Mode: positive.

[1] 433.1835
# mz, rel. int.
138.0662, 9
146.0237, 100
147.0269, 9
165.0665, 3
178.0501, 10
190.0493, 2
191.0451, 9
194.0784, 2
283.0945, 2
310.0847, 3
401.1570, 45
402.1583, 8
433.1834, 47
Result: Unknown. RT = 368 s

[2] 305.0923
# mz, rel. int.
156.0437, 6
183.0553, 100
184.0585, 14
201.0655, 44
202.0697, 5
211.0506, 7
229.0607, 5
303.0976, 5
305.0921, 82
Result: Unassigned. RT = 342 s

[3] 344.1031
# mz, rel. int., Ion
155.0603, 3, 
156.0438, 3, 
183.0552, 100, C11H7N2O+ loss of C9H7NO2
184.0585, 12, 
185.0689, 2, 
201.0659, 42, C11H9N2O2+ loss of C9H5NO
202.0687, 5, 
211.0500, 4, C12H7N2O2+ loss of C8H7NO
229.0612, 3, 
283.1269, 2, 
298.0983, 3, 
300.1133, 26, C19H14N3O+ loss of CO2
301.1158, 3, 
328.1084, 2, 
331.0959, 6, 
341.1723, 2, 
342.1752, 10, 
344.1029, 81, C20H14N3O3+ precursor
Result: Likely formula C20H13N3O3 ([M+H]+, ion C20H14N3O3+). Likely class: Harmala alkaloids. Estimated probability 0.96. RT = 332 s.
Ranked candidates for C20H13N3O3 [M+H]+: Hyrtiosulawesine, O=C(c1c[nH]c2ccc(O)cc12)c1nccc2c1[nH]c1ccc(O)cc12: 21%; Violacein, O=C1N=c2ccccc2=C1c1cc(-c2c[nH]c3ccc(O)cc23)[nH]c1O: 3%; O=C(c1c[nH]c2cc(O)ccc12)c1nccc2c1[nH]c1ccc(O)cc12 (in silico): 3%; not listed: 73%

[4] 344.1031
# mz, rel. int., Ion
155.0596, 2, 
156.0442, 3, 
183.0549, 100, C11H7N2O+ loss of C9H7NO2
184.0582, 14, 
201.0657, 44, C11H9N2O2+ loss of C9H5NO
202.0687, 5, 
211.0498, 5, C12H7N2O2+ loss of C8H7NO
229.0605, 3, 
283.1271, 1, 
298.0976, 6, C19H12N3O+ loss of CH2O2
299.1001, 1, 
300.1131, 8, C19H14N3O+ loss of CO2
301.1155, 1, 
331.0947, 1, 
342.1749, 4, 
344.1027, 86, C20H14N3O3+ precursor
Result: Likely formula C20H13N3O3 ([M+H]+, ion C20H14N3O3+). Likely class: Harmala alkaloids. Estimated probability 0.96. RT = 335 s.
Ranked candidates for C20H13N3O3 [M+H]+: Hyrtiosulawesine, O=C(c1c[nH]c2ccc(O)cc12)c1nccc2c1[nH]c1ccc(O)cc12: 21%; Violacein, O=C1N=c2ccccc2=C1c1cc(-c2c[nH]c3ccc(O)cc23)[nH]c1O: 3%; O=C(c1c[nH]c2cc(O)ccc12)c1nccc2c1[nH]c1ccc(O)cc12 (in silico): 3%; not listed: 73%

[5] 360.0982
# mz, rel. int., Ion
160.0397, 8, C9H6NO2+
287.0819, 9, C18H11N2O2+ loss of C2H3NO2
313.0847, 5, 
314.0923, 100, C19H12N3O2+ loss of CH2O2
315.0957, 22, 
316.1052, 8, 
342.0859, 7, C20H12N3O3+ loss of H2O
358.1191, 30, 
360.0982, 68, C20H14N3O4+ precursor
Result: Likely formula C20H13N3O4 ([M+H]+, ion C20H14N3O4+). Estimated probability 0.97. RT = 328 s.
Ranked candidates for C20H13N3O4 [M+H]+: O=C(O)c1c(-c2c[nH]c3cc(O)ccc23)ncc2[nH]c3ccc(O)cc3c12: 23%; hyrtimomine B, O=C(O)C1Cc2c[nH]c3ccc4oc5nc6ccc(O)cc6c-5c(c4c23)N1: 21%; O=C1N=c2ccc(O)cc2=C1c1cc(-c2c[nH]c3ccc(O)cc23)[nH]c1O: 7%; not listed: 49%

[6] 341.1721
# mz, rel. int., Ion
70.0653, 2, C4H8N+
130.0651, 4, C9H8N+
137.0702, 3, C7H9N2O+
155.0605, 6, C10H7N2+ loss of C7H14N4O2
157.0763, 9, C10H9N2+ loss of C7H12N4O2
165.0659, 7, C8H9N2O2+ loss of C9H12N4
183.0552, 14, C11H7N2O+ loss of C6H14N4O
185.0709, 8, C11H9N2O+ loss of C6H12N4O
201.0663, 4, C11H9N2O2+ loss of C6H12N4
212.0819, 8, C12H10N3O+ loss of C5H11N3O
236.1189, 2, C15H14N3+ loss of C2H7N3O2
240.0768, 5, C13H10N3O2+ loss of C4H11N3
264.1127, 3, C16H14N3O+ loss of CH7N3O
282.1238, 27, C16H16N3O2+ loss of CH5N3
283.1268, 6, 
298.0976, 20, 
324.1458, 7, C17H18N5O2+ loss of NH3
341.1721, 100, C17H21N6O2+ precursor
Result: Likely formula C17H20N6O2 ([M+H]+, ion C17H21N6O2+). Estimated probability 0.93. RT = 347 s.
Ranked candidates for C17H20N6O2 [M+H]+: N=C(N)NCCCC1NC(=O)C(=Cc2c[nH]c3ccccc23)NC1=O (in silico): 22%; not listed: 78%

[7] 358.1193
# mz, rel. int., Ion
171.0552, 5, C10H7N2O+ loss of C11H9NO2
271.0866, 9, C18H11N2O+ loss of C3H5NO2
272.0925, 3, 
281.0941, 6, 
297.0901, 13, 
298.0975, 100, C19H12N3O+ loss of C2H4O2
299.1009, 23, 
314.0936, 4, 
316.1072, 4, C19H14N3O2+ loss of C2H2O
326.0923, 8, C20H12N3O2+ loss of CH4O
344.1021, 5, C20H14N3O3+ loss of CH2
358.1185, 91, C21H16N3O3+ precursor
Result: Likely formula C21H15N3O3 ([M+H]+, ion C21H16N3O3+). Estimated probability 0.95. RT = 376 s

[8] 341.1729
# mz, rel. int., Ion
70.0655, 4, C4H8N+
155.0602, 8, C10H7N2+ loss of C7H14N4O2
157.0761, 14, C10H9N2+ loss of C7H12N4O2
158.0604, 7, C10H8NO+ loss of C7H13N5O
165.0661, 7, C8H9N2O2+ loss of C9H12N4
183.0558, 6, C11H7N2O+ loss of C6H14N4O
185.0708, 12, C11H9N2O+ loss of C6H12N4O
212.0822, 10, C12H10N3O+ loss of C5H11N3O
240.0774, 7, C13H10N3O2+ loss of C4H11N3
241.0837, 4, 
264.1131, 5, C16H14N3O+ loss of CH7N3O
282.1243, 34, C16H16N3O2+ loss of CH5N3
283.1264, 6, 
298.0981, 5, 
315.1234, 8, 
316.1082, 7, 
324.1459, 8, C17H18N5O2+ loss of NH3
341.1724, 100, C17H21N6O2+ precursor
Result: Likely formula C17H20N6O2 ([M+H]+, ion C17H21N6O2+). Estimated probability 0.94. RT = 369 s.
Ranked candidates for C17H20N6O2 [M+H]+: N=C(N)NCCCC1NC(=O)C(=Cc2c[nH]c3ccccc23)NC1=O (in silico): 22%; not listed: 78%

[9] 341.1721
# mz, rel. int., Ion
130.0646, 3, C9H8N+
155.0603, 8, C10H7N2+ loss of C7H14N4O2
157.0762, 9, C10H9N2+ loss of C7H12N4O2
165.0653, 6, C8H9N2O2+ loss of C9H12N4
183.0552, 16, C11H7N2O+ loss of C6H14N4O
185.0705, 7, C11H9N2O+ loss of C6H12N4O
201.0660, 8, C11H9N2O2+ loss of C6H12N4
212.0818, 7, C12H10N3O+ loss of C5H11N3O
237.1023, 2, C15H13N2O+ loss of C2H8N4O
240.0767, 5, C13H10N3O2+ loss of C4H11N3
241.0831, 3, C11H9N6O+ loss of C6H12O
264.1147, 2, 
282.1241, 24, C16H16N3O2+ loss of CH5N3
283.1273, 5, 
298.0980, 23, 
316.1074, 2, 
324.1453, 8, C17H18N5O2+ loss of NH3
341.1721, 100, C17H21N6O2+ precursor
Result: Likely formula C17H20N6O2 ([M+H]+, ion C17H21N6O2+). Estimated probability 0.92. RT = 345 s.
Ranked candidates for C17H20N6O2 [M+H]+: N=C(N)NCCCC1NC(=O)C(=Cc2c[nH]c3ccccc23)NC1=O (in silico): 22%; not listed: 78%

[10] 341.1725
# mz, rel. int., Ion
95.0602, 7, C5H7N2+
112.0871, 21, C5H10N3+
130.0648, 3, C9H8N+
155.0602, 8, C10H7N2+ loss of C7H14N4O2
157.0760, 11, C10H9N2+ loss of C7H12N4O2
158.0603, 6, C10H8NO+ loss of C7H13N5O
165.0654, 6, C8H9N2O2+ loss of C9H12N4
183.0545, 3, C11H7N2O+ loss of C6H14N4O
185.0714, 8, C11H9N2O+ loss of C6H12N4O
212.0827, 6, 
240.0776, 5, 
241.0837, 3, 
282.1236, 26, C16H16N3O2+ loss of CH5N3
283.1270, 5, 
315.1239, 5, 
316.1093, 5, 
324.1460, 7, C17H18N5O2+ loss of NH3
341.1715, 100, C17H21N6O2+ precursor
Result: Likely formula C17H20N6O2 ([M+H]+, ion C17H21N6O2+). Estimated probability 0.93. RT = 385 s.
Ranked candidates for C17H20N6O2 [M+H]+: N=C(N)NCCCC1NC(=O)C(=Cc2c[nH]c3ccccc23)NC1=O (in silico): 22%; not listed: 78%

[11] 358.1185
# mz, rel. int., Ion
171.0550, 5, C10H7N2O+ loss of C11H9NO2
271.0856, 10, C18H11N2O+ loss of C3H5NO2
281.0944, 6, 
297.0889, 14, 
298.0971, 100, C19H12N3O+ loss of C2H4O2
299.0995, 17, 
316.1062, 6, C19H14N3O2+ loss of C2H2O
326.0912, 8, C20H12N3O2+ loss of CH4O
344.1021, 8, C20H14N3O3+ loss of CH2
358.1180, 87, C21H16N3O3+ precursor
Result: Likely formula C21H15N3O3 ([M+H]+, ion C21H16N3O3+). Estimated probability 0.95. RT = 375 s

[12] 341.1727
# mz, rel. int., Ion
95.0604, 5, C5H7N2+
112.0871, 14, C5H10N3+
155.0598, 7, C10H7N2+ loss of C7H14N4O2
157.0758, 12, C10H9N2+ loss of C7H12N4O2
158.0599, 5, C10H8NO+ loss of C7H13N5O
165.0660, 5, C8H9N2O2+ loss of C9H12N4
183.0548, 4, C11H7N2O+ loss of C6H14N4O
185.0711, 8, C11H9N2O+ loss of C6H12N4O
212.0821, 8, C12H10N3O+ loss of C5H11N3O
237.1000, 3, C13H11N5+•
240.0762, 6, C13H10N3O2+ loss of C4H11N3
241.0830, 4, C11H9N6O+ loss of C6H12O
282.1236, 29, C16H16N3O2+ loss of CH5N3
283.1264, 4, 
315.1233, 4, 
316.1090, 4, 
324.1461, 8, C17H18N5O2+ loss of NH3
341.1721, 100, C17H21N6O2+ precursor
Result: Likely formula C17H20N6O2 ([M+H]+, ion C17H21N6O2+). Estimated probability 0.94. RT = 387 s.
Ranked candidates for C17H20N6O2 [M+H]+: N=C(N)NCCCC1NC(=O)C(=Cc2c[nH]c3ccccc23)NC1=O (in silico): 22%; not listed: 78%

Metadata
Species: Hyrtios (sponge)
Preparation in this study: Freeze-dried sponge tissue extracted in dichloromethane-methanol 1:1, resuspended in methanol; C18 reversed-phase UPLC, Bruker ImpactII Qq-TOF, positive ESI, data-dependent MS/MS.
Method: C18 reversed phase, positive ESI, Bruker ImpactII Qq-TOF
Extract: dichloromethane-methanol (1:1)
Material: frozen sponge tissue
Setting: Solomon Islands
Project: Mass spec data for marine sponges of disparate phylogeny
Tags: Marine sponge, Natural products
Accession: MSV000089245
